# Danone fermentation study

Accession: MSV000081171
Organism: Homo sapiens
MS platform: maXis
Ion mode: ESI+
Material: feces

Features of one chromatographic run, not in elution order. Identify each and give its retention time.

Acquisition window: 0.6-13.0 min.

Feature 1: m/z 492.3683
128.0709 [102] = C6H10NO2+
474.3582 [999] = C29H48NO4+ (H2O lost)
475.3603 [278]
476.3667 [52]
Call: Ion C29H50NO5+, likely [M+H]+ of C29H49NO5; structure open. Class: Steroids and steroid derivatives. Eluted at 3.32 min.

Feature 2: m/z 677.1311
117.0904 [48] = C6H13O2+
337.1047 [481]
338.1052 [61]
365.0842 [32]
365.1370 [999]
366.1408 [189]
677.1252 [180] = precursor
Call: Ion C23H29ClF3N4O14+; neutral C23H28ClF3N4O14, RDBE 10; structure open. Eluted at 10.16 min.

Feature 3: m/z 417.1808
107.0480 [306] = C7H7O+
130.0643 [291] = C9H8N+
146.0605 [97] = C9H8NO+
188.0709 [782] = C11H10NO2+
189.0736 [139]
233.0765 [93]
234.0879 [86]
294.1125 [999] = C18H16NO3+
295.1179 [191]
311.1376 [534] = C18H19N2O3+
312.1419 [204]
400.1572 [651]
401.1613 [154]
417.1805 [276] = precursor
Call: Ion C25H25N2O4+, likely [M+H]+ of C25H24N2O4; structure open. Eluted at 3.22 min.

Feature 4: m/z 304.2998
91.0542 [174] = C7H7+
92.0577 [23]
111.1173 [26] = C8H15+
131.0361 [25]
144.1466 [19]
163.0729 [32]
172.8860 [18]
197.0167 [15]
212.2369 [137] = C14H30N+ (C7H8 lost)
213.2441 [23]
259.1479 [31]
261.1633 [16]
283.0295 [22]
304.3000 [999] = precursor
Call: Composition C21H38N+; not identified further. Class: Benzene and substituted derivatives. Eluted at 5.63 min.

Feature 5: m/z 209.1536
95.0850 [178] = C7H11+
105.0349 [174]
107.0854 [115] = C8H11+
121.1010 [155] = C9H13+ (C4H8O2 lost)
123.0811 [400] = C8H11O+ (C5H10O lost)
127.1111 [232] = C8H15O+ (C5H6O lost)
149.0579 [226]
151.1114 [650] = C10H15O+ (C3H6O lost)
153.0896 [115]
165.0912 [129] = C10H13O2+ (C3H8 lost)
167.1372 [129]
173.1331 [186] = C13H17+ (2 H2O lost)
191.1347 [119]
209.1532 [999] = precursor
Call: Composition C13H21O2+; not identified further. Eluted at 2.83 min.
Chance of each structure for C13H20O2 [M+H]+: CC(=O)C=CC12OC1(C)CCCC2(C)C: 46%; Nectriatone C, CC(=O)C=CC1(C)C(C)CCC(=O)C1C: 4%; hydroxy-beta-ionone, CC(=O)C=CC1=C(C)CC(O)CC1(C)C: 4%; not listed: 46%

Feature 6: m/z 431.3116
106.0499 [408] = C3H8NO3+
116.0340 [60] = C4H6NO3+
145.0604 [318] = C5H9N2O3+
163.0704 [219] = C5H11N2O4+
251.2330 [53]
280.2620 [104] = C18H34NO+
298.2743 [205] = C18H36NO2+
308.2584 [69] = C19H34NO2+
326.2685 [999] = C19H36NO3+
327.2727 [207]
395.2894 [92] = C22H39N2O4+ (2 H2O lost)
413.3000 [505] = C22H41N2O5+ (H2O lost)
414.3043 [217]
431.3136 [140] = precursor
Call: Ion C22H43N2O6+, likely [M+H]+ of C22H42N2O6; structure open. Class: Carboxylic acids and derivatives. Eluted at 5.76 min.
Chance of each structure for C22H42N2O6 [M+H]+: N-3-hydroxy-13-methyl-hexadecanoyl glycyl-serine, CC(C)CCCCCCCCCCCC(O)CC(=O)NCC(=O)NC(CO)C(=O)O: 46%; CCCCCCCCCCCCCCC(O)CC(=O)NCC(=O)NC(CO)C(=O)O (in silico): 4%; not listed: 50%

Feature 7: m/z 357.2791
95.0855 [95] = C7H11+
109.0977 [55]
121.0976 [55]
133.1002 [89] = C10H13+
135.1143 [116]
147.0429 [261] = C9H7O2+
147.1143 [69]
149.0603 [97] = C9H9O2+
161.1318 [92] = C12H17+
163.0760 [52]
201.1603 [55]
215.1789 [98] = C16H23+
261.1841 [149] = C17H25O2+ (C7H12 lost)
357.2786 [999]
Call: Composition C24H37O2+; not identified further. Eluted at 4.87 min.

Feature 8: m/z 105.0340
77.0391 [309] = C6H5+ (CO lost)
91.9540 [69]
95.0492 [133]
105.0327 [999] = precursor
Call: Composition C7H5O+; not identified further. Eluted at 12.06 min.

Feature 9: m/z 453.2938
98.9829 [65]
128.0323 [75] = C3H7NNaO3+
155.0096 [353]
156.0128 [41]
173.0196 [59]
203.1797 [40] = C15H23+
210.1314 [44]
229.0442 [186]
330.0215 [44]
362.2558 [42] = C21H34N2O3+•
366.2625 [114] = C21H36NO4+ (CH6NNaO2 lost)
435.2864 [40]
451.3099 [45]
453.2941 [999] = precursor
Call: Ion C22H42N2NaO6+, likely [M+Na]+ of C22H42N2O6; structure open. Class: Carboxylic acids and derivatives. This ion alone may not settle the call. Eluted at 5.76 min.

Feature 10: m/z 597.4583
85.1012 [100] = C6H13+
89.0596 [791] = C4H9O2+
113.1314 [110] = C8H17+
133.0861 [765] = C6H13O3+
177.1109 [415] = C8H17O4+
183.2090 [158]
221.1389 [168]
265.1645 [95] = C12H25O6+
271.2605 [105]
311.2542 [97]
315.2887 [234] = C19H39O3+
415.2543 [280]
595.2507 [358]
597.4588 [999] = precursor
Call: Ion C31H65O10+, likely [M+H]+ of C31H64O10; structure open. Class: Organooxygen compounds. Eluted at 6.74 min.
Chance of each structure for C31H64O10 [M+H]+: CCCCCCCCCCCCCOCCOCCOCCOCCOCCOCCOCCOCCOCCO: 26%; CC(C)CCCCCCCCCCOCCOCCOCCOCCOCCOCCOCCOCCOCCO: 4%; CCCCCCCCCCC(C)COCCOCCOCCOCCOCCOCCOCCOCCOCCO: 3%; not listed: 67%

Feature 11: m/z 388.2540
89.0594 [284] = C4H9O2+ (piece *CCOCCO)
133.0857 [318] = C6H13O3+ (piece *CCOCCOCCO)
177.1116 [146] = C8H17O4+ (piece *CCOCCOCCOCCO)
221.1379 [44]
371.2275 [999] = C16H35O9+ (NH3 lost)
372.2315 [151]
388.2548 [179] = precursor
Call: C16H34O9, seen as [M+NH4]+; assigned to Octaethylene glycol, OCCOCCOCCOCCOCCOCCOCCOCCO. Class: Organooxygen compounds. Eluted at 2.30 min.
Chance of each structure for C16H34O9 [M+NH4]+: Octaethylene glycol, OCCOCCOCCOCCOCCOCCOCCOCCO: 91%; not listed: 9%

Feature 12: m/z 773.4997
169.0976 [66]
209.1315 [49] = C16H17+
241.1507 [42]
323.2376 [170]
324.2346 [55]
333.2238 [45]
351.2310 [141] = C24H31O2+
369.2422 [515] = C24H33O3+
370.2449 [57]
371.2515 [42]
387.2533 [999] = C24H35O4+
388.2579 [292]
483.9859 [44]
771.3049 [46]
Call: Composition C48H69O8+; not identified further. Class: Steroids and steroid derivatives. Eluted at 4.61 min.

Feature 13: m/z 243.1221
119.0852 [567] = C9H11+
120.0878 [126]
128.0707 [158]
133.1018 [126] = C10H13+
137.0957 [301] = C9H13O+
161.0947 [353]
165.0916 [600] = C10H13O2+ (C2H6O3 lost)
166.0929 [101]
179.1060 [999] = C11H15O2+ (CH2O2 + H2O lost)
180.1072 [183]
189.0924 [154]
207.1002 [321] = C12H15O3+ (2 H2O lost)
225.1118 [684] = C12H17O4+ (H2O lost)
243.1215 [98] = precursor
Call: Ion C12H19O5+, likely [M+H]+ of C12H18O5; structure open. Eluted at 2.49 min.
Chance of each structure for C12H18O5 [M+H]+: O=C(O)CCC12CCCCC1(O)OC(=O)CC2: 10%; O=C(O)CCC1(CCC(=O)O)CCCCC1=O: 9%; O=C(O)CCCCC1C(=O)CCC1CC(=O)O (in silico): 7%; CC1CCC(CC(=O)O)C(CCC(=O)O)C1=O: 5%; 3-[3-(2-carboxyethyl)-2-oxocyclohexyl]propanoic acid, O=C(O)CCC1CCCC(CCC(=O)O)C1=O: 4%; not listed: 65%
